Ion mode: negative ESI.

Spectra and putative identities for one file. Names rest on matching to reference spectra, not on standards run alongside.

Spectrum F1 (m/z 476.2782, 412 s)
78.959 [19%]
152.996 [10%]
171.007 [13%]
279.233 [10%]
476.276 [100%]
Likely formula C23H44NO7P ([M-H]-, ion C23H43NO7P-). Likely class: Glycerophospholipids. Confidence 0.91.
Annotated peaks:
  m/z 78.959 O3P-
  m/z 152.996 C3H6O5P-
  m/z 171.007 C3H8O6P-
  m/z 279.233 C18H31O2-
  m/z 476.276 C23H43NO7P- precursor

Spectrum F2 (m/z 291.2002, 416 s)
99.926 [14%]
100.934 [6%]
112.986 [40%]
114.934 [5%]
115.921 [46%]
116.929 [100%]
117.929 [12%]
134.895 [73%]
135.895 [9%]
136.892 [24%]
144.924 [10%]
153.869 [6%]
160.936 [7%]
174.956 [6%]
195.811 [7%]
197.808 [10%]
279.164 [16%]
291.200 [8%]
No annotation.

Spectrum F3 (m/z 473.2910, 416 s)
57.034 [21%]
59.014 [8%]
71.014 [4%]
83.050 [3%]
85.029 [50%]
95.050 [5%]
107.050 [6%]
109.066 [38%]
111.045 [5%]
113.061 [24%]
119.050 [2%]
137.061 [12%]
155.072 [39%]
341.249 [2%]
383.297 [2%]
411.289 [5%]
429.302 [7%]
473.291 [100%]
Composition C28H41O6-; not identified further. Likely class: Organooxygen compounds. Confidence 1.00.
Annotated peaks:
  m/z 57.034 C3H5O-
  m/z 59.014 C2H3O2-
  m/z 71.014 C3H3O2-
  m/z 83.050 C5H7O-
  m/z 85.029 C4H5O2-
  m/z 95.050 C6H7O-
  m/z 107.050 C7H7O-
  m/z 109.066 C7H9O-
  m/z 111.045 C6H7O2-
  m/z 113.061 C6H9O2-
  m/z 119.050 C8H7O-
  m/z 137.061 C8H9O2-
  m/z 155.072 C8H11O3-
  m/z 341.249 C23H33O2-
  m/z 411.289 C27H39O3- loss of CH2O3
  m/z 429.302 C27H41O4- loss of CO2
  m/z 473.291 C28H41O6- precursor

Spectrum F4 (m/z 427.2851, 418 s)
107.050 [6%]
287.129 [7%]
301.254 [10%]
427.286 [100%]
Composition C27H39O4-; not identified further. Confidence 0.98.
Annotated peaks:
  m/z 107.050 C7H7O-
  m/z 287.129 C17H19O4-
  m/z 301.254 C21H33O-
  m/z 427.286 C27H39O4- precursor

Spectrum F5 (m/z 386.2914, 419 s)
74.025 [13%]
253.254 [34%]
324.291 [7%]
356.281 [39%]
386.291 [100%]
Likely formula C21H41NO5 ([M-H]-, ion C21H40NO5-). Likely class: Fatty Acyls. Confidence 1.00.
Annotated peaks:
  m/z 74.025 C2H4NO2-
  m/z 253.254 C17H33O-
  m/z 324.291 C20H38NO2- loss of CH2O3
  m/z 356.281 C20H38NO4- loss of CH2O
  m/z 386.291 C21H40NO5- precursor
Possible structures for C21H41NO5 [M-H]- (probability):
  19% CCCCCCCCCCCCCCCCC(O)C(=O)NC(CO)C(=O)O (in silico)
  3% Mycestericin F, CCCCCCC(=O)CCCCCCCCCCC(O)C(N)(CO)C(=O)O
  78% something else

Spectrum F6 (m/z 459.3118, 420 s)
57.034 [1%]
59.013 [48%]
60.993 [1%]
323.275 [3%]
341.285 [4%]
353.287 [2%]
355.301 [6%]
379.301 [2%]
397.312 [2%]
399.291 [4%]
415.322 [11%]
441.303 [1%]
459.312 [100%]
Composition C28H43O5-; not identified further. Confidence 1.00.
Annotated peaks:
  m/z 59.013 C2H3O2-
  m/z 323.275 C24H35-
  m/z 341.285 C24H37O-
  m/z 355.301 C25H39O-
  m/z 399.291 C26H39O3- loss of C2H4O2
  m/z 415.322 C27H43O3- loss of CO2
  m/z 459.312 C28H43O5- precursor

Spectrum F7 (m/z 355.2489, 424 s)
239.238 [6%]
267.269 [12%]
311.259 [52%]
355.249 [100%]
Likely formula C20H36O5 ([M-H]-, ion C20H35O5-). Confidence 0.99.
Annotated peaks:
  m/z 239.238 C16H31O-
  m/z 267.269 C18H35O- loss of C2O4
  m/z 311.259 C19H35O3- loss of CO2
  m/z 355.249 C20H35O5- precursor

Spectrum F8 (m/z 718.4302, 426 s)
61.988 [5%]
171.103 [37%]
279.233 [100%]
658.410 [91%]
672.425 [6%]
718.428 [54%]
Composition C36H65NO11P-; not identified further. Likely class: Glycerophospholipids. Confidence 0.99.
Annotated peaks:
  m/z 171.103 C9H15O3-
  m/z 279.233 C18H31O2-
  m/z 658.410 C34H61NO9P- loss of C2H4O2
  m/z 672.425 C35H63NO9P- loss of CH2O2
  m/z 718.428 C36H65NO11P- precursor

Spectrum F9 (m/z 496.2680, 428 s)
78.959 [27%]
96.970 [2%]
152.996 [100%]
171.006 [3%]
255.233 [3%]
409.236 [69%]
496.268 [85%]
C22H44NO9P, seen as [M-H]-: LPS 16:0. Belongs to lysophosphatidylserine.
Annotated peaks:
  m/z 78.959 O3P-
  m/z 96.970 H2O4P-
  m/z 152.996 C3H6O5P-
  m/z 255.233 C16H31O2-
  m/z 409.236 C19H38O7P- loss of C3H5NO2
  m/z 496.268 C22H43NO9P- precursor

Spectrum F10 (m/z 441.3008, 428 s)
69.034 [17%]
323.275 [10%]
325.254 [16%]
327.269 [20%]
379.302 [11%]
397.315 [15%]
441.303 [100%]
Likely formula C28H42O4 ([M-H]-, ion C28H41O4-). Likely class: Steroids and steroid derivatives. Confidence 0.95.
Annotated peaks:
  m/z 69.034 C4H5O-
  m/z 323.275 C24H35-
  m/z 325.254 C23H33O-
  m/z 327.269 C23H35O-
  m/z 441.303 C28H41O4- precursor

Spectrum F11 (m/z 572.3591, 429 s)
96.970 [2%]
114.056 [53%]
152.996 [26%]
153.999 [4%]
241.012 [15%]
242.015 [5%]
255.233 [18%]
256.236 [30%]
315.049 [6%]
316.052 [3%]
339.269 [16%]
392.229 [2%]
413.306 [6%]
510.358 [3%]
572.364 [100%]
Not annotated.

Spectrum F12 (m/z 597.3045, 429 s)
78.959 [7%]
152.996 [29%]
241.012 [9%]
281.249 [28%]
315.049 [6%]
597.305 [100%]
Fragments are those of a lysophosphatidylinositol. Mass fits LPI 18:1, C27H51O12P, as [M-H]-.
Annotated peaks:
  m/z 78.959 O3P-
  m/z 152.996 C3H6O5P-
  m/z 241.012 C6H10O8P-
  m/z 281.249 C18H33O2-
  m/z 315.049 C9H16O10P-
  m/z 597.305 C27H50O12P- precursor

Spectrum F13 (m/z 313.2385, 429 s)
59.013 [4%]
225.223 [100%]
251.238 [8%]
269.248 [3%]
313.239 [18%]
Composition C18H33O4-; not identified further. Possibly formed in the source. Confidence 1.00.
Annotated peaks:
  m/z 225.223 C15H29O- loss of C3H4O3
  m/z 251.238 C17H31O- loss of CH2O3
  m/z 313.239 C18H33O4- precursor

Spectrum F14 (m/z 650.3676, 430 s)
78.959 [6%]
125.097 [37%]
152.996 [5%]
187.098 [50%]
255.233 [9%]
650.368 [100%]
Likely formula C31H58NO11P ([M-H]-, ion C31H57NO11P-). Likely class: Glycerophospholipids. Confidence 0.99.
Annotated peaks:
  m/z 78.959 O3P-
  m/z 125.097 C8H13O-
  m/z 152.996 C3H6O5P-
  m/z 187.098 C9H15O4-
  m/z 255.233 C16H31O2-
  m/z 650.368 C31H57NO11P- precursor
Possible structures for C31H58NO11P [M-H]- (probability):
  19% CCCCCCCCCCCCCCCC(=O)OCC(COP(=O)(O)OCCNC=O)OC(=O)CCCCCCCC(=O)O (in silico)
  81% something else

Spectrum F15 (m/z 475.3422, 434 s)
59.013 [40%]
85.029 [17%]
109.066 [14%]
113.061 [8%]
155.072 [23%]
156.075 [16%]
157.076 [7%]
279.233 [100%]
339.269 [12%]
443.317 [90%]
Composition C29H47O5-; not identified further. Confidence 0.99.
Annotated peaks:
  m/z 59.013 C2H3O2-
  m/z 85.029 C4H5O2-
  m/z 109.066 C7H9O-
  m/z 113.061 C6H9O2-
  m/z 155.072 C8H11O3-
  m/z 279.233 C18H31O2-
  m/z 339.269 C24H35O-
  m/z 443.317 C28H43O4- loss of CH4O

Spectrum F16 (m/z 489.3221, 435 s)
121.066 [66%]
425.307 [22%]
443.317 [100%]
Composition C29H45O6-; not identified further. Likely class: Prenol lipids. Confidence 1.00.
Annotated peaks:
  m/z 121.066 C8H9O-
  m/z 425.307 C28H41O3- loss of CH2O2 + H2O
  m/z 443.317 C28H43O4- loss of CH2O2

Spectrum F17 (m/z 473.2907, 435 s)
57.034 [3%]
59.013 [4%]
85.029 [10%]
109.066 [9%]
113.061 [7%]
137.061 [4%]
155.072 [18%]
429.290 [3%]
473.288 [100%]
No annotation.

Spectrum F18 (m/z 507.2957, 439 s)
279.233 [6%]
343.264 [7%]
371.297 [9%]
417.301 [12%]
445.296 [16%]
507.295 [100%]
Composition C28H43O8-; not identified further. Confidence 0.93.
Annotated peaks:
  m/z 279.233 C18H31O2-
  m/z 343.264 C23H35O2-
  m/z 371.297 C25H39O2-
  m/z 417.301 C26H41O4- loss of C2H2O4
  m/z 445.296 C27H41O5- loss of CH2O3
  m/z 507.295 C28H43O8- precursor
Possible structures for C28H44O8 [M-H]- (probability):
  10% CC(CCC(=O)C(CC(=O)O)C(=O)O)C1CCC2C3C(O)CC4CC(O)CCC4(C)C3CC(O)C12C
  90% something else

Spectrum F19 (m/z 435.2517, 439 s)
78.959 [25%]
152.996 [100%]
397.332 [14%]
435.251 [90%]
Lipid LPA 18:1 (C21H41O7P, [M-H]-); chains and positions are not fixed. Confidence 1.00.
Annotated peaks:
  m/z 78.959 O3P-
  m/z 152.996 C3H6O5P-
  m/z 435.251 C21H40O7P- precursor

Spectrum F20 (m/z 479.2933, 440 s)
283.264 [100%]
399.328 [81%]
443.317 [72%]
Composition C28H44ClO4-; not identified further. Confidence 0.97.
Annotated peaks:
  m/z 283.264 C18H35O2-
  m/z 399.328 C27H43O2- loss of CHClO2
  m/z 443.317 C28H43O4- loss of HCl

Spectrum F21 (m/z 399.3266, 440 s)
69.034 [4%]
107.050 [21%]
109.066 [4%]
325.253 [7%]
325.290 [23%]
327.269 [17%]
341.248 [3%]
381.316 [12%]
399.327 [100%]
Composition C27H43O2-; not identified further. Likely class: Steroids and steroid derivatives. Confidence 1.00.
Annotated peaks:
  m/z 69.034 C4H5O-
  m/z 107.050 C7H7O-
  m/z 109.066 C7H9O-
  m/z 325.290 C24H37- loss of C3H6O2
  m/z 327.269 C23H35O- loss of C4H8O
  m/z 341.248 C23H33O2- loss of C4H10
  m/z 381.316 C27H41O- loss of H2O
  m/z 399.327 C27H43O2- precursor

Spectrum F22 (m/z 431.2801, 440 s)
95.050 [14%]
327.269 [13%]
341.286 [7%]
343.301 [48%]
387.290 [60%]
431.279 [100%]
Composition C26H39O5-; not identified further. Confidence 1.00.
Annotated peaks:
  m/z 95.050 C6H7O-
  m/z 327.269 C23H35O-
  m/z 341.286 C24H37O- loss of C2H2O4
  m/z 343.301 C24H39O- loss of C2O4
  m/z 387.290 C25H39O3- loss of CO2
  m/z 431.279 C26H39O5- precursor

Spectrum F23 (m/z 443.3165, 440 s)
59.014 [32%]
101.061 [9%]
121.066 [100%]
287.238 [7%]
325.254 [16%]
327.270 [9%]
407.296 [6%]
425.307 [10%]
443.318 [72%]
Composition C28H43O4-; not identified further. Confidence 1.00.
Annotated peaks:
  m/z 59.014 C2H3O2-
  m/z 101.061 C5H9O2-
  m/z 121.066 C8H9O-
  m/z 287.238 C20H31O-
  m/z 325.254 C23H33O-
  m/z 327.270 C23H35O-
  m/z 407.296 C28H39O2- loss of 2 H2O
  m/z 425.307 C28H41O3- loss of H2O
  m/z 443.318 C28H43O4- precursor

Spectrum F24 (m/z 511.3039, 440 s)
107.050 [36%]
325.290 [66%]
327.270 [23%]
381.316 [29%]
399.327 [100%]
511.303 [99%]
Likely formula C28H44O4 ([M-H+HCOONa]-, ion C29H44NaO6-). This ion alone may not settle the call. Confidence 0.91.
Annotated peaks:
  m/z 107.050 C7H7O-
  m/z 325.290 C24H37-
  m/z 327.270 C23H35O-
  m/z 381.316 C27H41O-
  m/z 399.327 C27H43O2-
  m/z 511.303 C29H44NaO6- precursor

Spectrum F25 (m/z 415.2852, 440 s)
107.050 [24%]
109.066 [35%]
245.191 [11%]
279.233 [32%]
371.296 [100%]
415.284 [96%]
Likely formula C26H40O4 ([M-H]-, ion C26H39O4-). Confidence 0.97.
Annotated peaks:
  m/z 107.050 C7H7O-
  m/z 109.066 C7H9O-
  m/z 245.191 C17H25O-
  m/z 279.233 C18H31O2-
  m/z 371.296 C25H39O2- loss of CO2
  m/z 415.284 C26H39O4- precursor

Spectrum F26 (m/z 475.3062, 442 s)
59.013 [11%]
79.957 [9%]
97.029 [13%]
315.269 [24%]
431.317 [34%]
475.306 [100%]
Composition C28H43O6-; not identified further. Confidence 0.92.
Annotated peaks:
  m/z 59.013 C2H3O2-
  m/z 97.029 C5H5O2-
  m/z 315.269 C22H35O-
  m/z 431.317 C27H43O4- loss of CO2
  m/z 475.306 C28H43O6- precursor

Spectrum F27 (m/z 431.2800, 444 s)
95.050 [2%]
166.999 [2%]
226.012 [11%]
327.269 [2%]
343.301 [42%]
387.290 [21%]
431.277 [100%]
No confident match or formula.

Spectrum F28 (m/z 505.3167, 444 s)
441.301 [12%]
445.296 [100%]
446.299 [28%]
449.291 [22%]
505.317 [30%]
Composition C29H45O7-; not identified further. Confidence 0.97.
Annotated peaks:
  m/z 441.301 C28H41O4- loss of CH2O2 + H2O
  m/z 445.296 C27H41O5- loss of C2H4O2
  m/z 449.291 C26H41O6- loss of C3H4O
  m/z 505.317 C29H45O7- precursor

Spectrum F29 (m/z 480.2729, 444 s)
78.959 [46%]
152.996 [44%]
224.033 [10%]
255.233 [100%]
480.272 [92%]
Likely formula C22H44NO8P ([M-H]-, ion C22H43NO8P-). Likely class: Glycerophospholipids. Confidence 0.99.
Annotated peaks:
  m/z 78.959 O3P-
  m/z 152.996 C3H6O5P-
  m/z 224.033 C6H11NO6P-
  m/z 255.233 C16H31O2-
  m/z 480.272 C22H43NO8P- precursor
Possible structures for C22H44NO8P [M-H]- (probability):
  10% CCCCCCCCCCCCCCCC(=O)OCC(O)COP(=O)(O)OCCNC=O (in silico)
  7% CCCCCCCCCCCCCCCC(=O)OCC(COP(=O)(O)OCCN)OC=O (in silico)
  83% something else
